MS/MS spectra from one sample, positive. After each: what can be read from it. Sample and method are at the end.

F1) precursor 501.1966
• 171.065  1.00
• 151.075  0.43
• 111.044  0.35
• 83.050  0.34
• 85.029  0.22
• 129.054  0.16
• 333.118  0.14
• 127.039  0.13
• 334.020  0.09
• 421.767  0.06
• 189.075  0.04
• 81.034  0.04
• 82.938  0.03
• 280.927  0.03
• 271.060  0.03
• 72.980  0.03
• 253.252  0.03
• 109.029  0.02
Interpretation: Composition C23H33O12+; not identified further. Observed at 4.3 min.

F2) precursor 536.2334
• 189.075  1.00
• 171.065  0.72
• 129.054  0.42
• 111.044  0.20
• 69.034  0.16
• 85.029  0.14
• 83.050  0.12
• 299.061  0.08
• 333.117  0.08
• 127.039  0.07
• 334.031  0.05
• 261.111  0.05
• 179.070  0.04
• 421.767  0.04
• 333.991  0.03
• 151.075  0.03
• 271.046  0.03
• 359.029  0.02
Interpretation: C23H38NO13+; most likely C23H34O13 as [M+NH4]+. No structure assigned. Observed at 4.3 min.

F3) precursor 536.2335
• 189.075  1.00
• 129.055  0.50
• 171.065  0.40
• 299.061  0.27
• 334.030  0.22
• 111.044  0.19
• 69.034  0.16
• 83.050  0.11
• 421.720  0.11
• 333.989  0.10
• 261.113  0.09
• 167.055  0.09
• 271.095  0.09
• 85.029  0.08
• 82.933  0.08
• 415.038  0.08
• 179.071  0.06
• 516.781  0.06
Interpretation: C23H38NO13+; most likely C23H34O13 as [M+NH4]+. No structure assigned. Observed at 4.3 min.

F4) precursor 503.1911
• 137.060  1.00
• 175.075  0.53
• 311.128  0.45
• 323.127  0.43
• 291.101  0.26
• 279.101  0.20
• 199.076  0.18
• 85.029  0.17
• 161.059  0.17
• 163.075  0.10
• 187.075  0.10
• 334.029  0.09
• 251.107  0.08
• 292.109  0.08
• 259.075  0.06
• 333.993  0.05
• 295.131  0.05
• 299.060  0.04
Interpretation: Composition C26H31O10+; not identified further. Observed at 4.7 min.

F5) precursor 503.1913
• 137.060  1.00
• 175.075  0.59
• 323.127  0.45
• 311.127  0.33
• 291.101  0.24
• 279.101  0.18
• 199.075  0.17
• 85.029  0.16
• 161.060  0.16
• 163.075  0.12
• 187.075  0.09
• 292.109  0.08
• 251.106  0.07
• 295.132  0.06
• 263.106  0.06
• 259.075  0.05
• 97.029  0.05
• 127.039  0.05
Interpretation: Composition C26H31O10+; not identified further. Observed at 4.7 min.

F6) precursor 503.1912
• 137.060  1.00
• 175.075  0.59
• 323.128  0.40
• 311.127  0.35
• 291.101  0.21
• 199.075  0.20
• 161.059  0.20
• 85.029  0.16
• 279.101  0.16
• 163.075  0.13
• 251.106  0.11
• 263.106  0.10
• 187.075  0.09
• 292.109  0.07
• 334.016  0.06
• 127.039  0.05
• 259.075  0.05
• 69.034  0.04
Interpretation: Composition C26H31O10+; not identified further. Observed at 4.7 min.

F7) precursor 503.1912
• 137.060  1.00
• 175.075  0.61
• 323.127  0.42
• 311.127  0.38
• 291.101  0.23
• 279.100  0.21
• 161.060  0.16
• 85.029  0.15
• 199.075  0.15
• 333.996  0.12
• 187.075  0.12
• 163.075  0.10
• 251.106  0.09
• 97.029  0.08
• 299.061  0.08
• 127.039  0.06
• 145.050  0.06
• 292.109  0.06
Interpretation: Composition C26H31O10+; not identified further. Observed at 4.8 min.

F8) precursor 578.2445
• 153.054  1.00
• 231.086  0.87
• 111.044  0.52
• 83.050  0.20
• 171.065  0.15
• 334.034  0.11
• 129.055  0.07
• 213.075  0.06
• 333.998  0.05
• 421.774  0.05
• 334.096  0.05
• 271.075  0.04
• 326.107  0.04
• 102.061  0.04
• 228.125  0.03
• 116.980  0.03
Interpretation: C25H40NO14+; most likely C25H36O14 as [M+NH4]+. No structure assigned. Observed at 4.8 min.

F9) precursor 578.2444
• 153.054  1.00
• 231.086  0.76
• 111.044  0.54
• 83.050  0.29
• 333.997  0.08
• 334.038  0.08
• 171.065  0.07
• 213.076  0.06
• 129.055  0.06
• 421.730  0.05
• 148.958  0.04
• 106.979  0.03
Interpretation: C25H40NO14+; most likely C25H36O14 as [M+NH4]+. No structure assigned. Observed at 4.8 min.

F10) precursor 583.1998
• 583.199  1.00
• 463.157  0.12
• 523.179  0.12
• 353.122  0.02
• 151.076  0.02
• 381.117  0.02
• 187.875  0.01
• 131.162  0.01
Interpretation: C25H36NaO14+; most likely C25H36O14 as [M+Na]+. No structure assigned. Observed at 4.9 min.
Chance of each structure for C25H36O14 [M+Na]+: 7% CC(=O)OC1COC(CCC2OC(C)C(OC(C)=O)C(OC(C)=O)C2OC(C)=O)C(OC(C)=O)C1OC(C)=O (in silico); 4% COC(=O)C1(C2(O)CCCC2)CC(OC(C)=O)C(OC(C)=O)C(C(OC(C)=O)C(COC(C)=O)OC(C)=O)O1; 89% something else

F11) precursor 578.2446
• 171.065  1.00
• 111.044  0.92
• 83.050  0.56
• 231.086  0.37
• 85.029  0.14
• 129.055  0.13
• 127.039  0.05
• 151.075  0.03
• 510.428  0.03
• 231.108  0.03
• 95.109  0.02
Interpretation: C25H40NO14+; most likely C25H36O14 as [M+NH4]+. No structure assigned. Observed at 4.9 min.

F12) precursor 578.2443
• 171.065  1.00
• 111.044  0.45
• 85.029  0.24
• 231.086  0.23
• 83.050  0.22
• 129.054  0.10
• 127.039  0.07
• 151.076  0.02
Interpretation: C25H40NO14+; most likely C25H36O14 as [M+NH4]+. No structure assigned. Observed at 4.9 min.

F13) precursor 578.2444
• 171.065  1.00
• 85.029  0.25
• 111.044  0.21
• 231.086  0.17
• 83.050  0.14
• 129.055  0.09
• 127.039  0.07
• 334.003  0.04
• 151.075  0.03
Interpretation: C25H40NO14+; most likely C25H36O14 as [M+NH4]+. No structure assigned. Observed at 4.9 min.

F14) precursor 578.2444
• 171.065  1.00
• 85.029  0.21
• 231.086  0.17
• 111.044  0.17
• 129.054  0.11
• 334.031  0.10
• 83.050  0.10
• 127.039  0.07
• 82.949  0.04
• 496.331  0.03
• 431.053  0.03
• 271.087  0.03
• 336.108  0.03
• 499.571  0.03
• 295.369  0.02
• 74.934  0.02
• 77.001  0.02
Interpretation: C25H40NO14+; most likely C25H36O14 as [M+NH4]+. No structure assigned. Observed at 4.9 min.

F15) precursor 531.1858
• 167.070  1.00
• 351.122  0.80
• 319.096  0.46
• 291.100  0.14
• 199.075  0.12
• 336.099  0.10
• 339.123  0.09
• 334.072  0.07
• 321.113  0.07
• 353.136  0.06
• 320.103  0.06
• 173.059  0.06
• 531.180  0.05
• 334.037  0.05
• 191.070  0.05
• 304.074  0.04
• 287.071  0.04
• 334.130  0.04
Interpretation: Composition C27H31O11+; not identified further. Observed at 5.0 min.
Chance of each structure for C27H32O12 [M+H-H2O]+: 18% COc1cc(C2Oc3c(OC)cc(C=CC=O)cc3C2COC2OC(CO)C(O)C(O)C2O)cc(OC)c1O; 82% something else

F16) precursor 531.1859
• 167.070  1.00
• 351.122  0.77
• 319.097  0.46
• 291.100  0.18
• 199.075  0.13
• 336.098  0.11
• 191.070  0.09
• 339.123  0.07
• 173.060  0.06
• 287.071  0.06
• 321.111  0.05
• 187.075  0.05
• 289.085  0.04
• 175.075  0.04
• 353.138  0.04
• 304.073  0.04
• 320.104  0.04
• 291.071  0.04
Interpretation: Composition C27H31O11+; not identified further. Observed at 5.0 min.
Chance of each structure for C27H32O12 [M+H-H2O]+: 18% COc1cc(C2Oc3c(OC)cc(C=CC=O)cc3C2COC2OC(CO)C(O)C(O)C2O)cc(OC)c1O; 82% something else

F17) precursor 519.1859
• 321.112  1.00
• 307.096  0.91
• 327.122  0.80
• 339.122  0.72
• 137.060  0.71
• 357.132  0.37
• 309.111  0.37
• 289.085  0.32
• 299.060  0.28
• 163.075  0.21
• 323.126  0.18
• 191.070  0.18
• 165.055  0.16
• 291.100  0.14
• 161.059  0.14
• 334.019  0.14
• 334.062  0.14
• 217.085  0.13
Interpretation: Composition C26H31O11+; not identified further. Observed at 5.1 min.

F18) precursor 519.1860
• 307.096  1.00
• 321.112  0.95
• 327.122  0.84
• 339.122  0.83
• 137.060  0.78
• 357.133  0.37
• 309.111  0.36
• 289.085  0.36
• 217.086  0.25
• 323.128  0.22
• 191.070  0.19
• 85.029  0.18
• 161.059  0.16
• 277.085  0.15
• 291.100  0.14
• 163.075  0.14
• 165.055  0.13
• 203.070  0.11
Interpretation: Composition C26H31O11+; not identified further. Observed at 5.1 min.

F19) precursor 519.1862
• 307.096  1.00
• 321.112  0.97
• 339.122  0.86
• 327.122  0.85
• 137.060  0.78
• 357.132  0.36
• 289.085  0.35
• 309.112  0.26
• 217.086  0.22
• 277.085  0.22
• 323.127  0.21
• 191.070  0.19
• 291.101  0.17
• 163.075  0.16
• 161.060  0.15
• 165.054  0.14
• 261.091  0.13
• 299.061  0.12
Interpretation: Composition C26H31O11+; not identified further. Observed at 5.1 min.

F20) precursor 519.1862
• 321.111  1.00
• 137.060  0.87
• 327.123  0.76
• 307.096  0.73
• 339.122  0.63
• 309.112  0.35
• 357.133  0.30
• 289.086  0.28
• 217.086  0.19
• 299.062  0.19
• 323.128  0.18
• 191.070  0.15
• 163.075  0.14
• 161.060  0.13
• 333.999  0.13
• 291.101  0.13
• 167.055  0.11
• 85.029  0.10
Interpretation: Composition C26H31O11+; not identified further. Observed at 5.1 min.

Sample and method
Species: Verbascum thapsus
MS platform: Orbitrap Fusion
Study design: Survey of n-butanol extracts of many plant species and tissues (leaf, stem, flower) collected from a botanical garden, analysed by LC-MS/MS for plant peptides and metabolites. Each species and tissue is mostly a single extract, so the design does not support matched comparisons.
Material: stem
Setting: botanical garden, adult live plants
Data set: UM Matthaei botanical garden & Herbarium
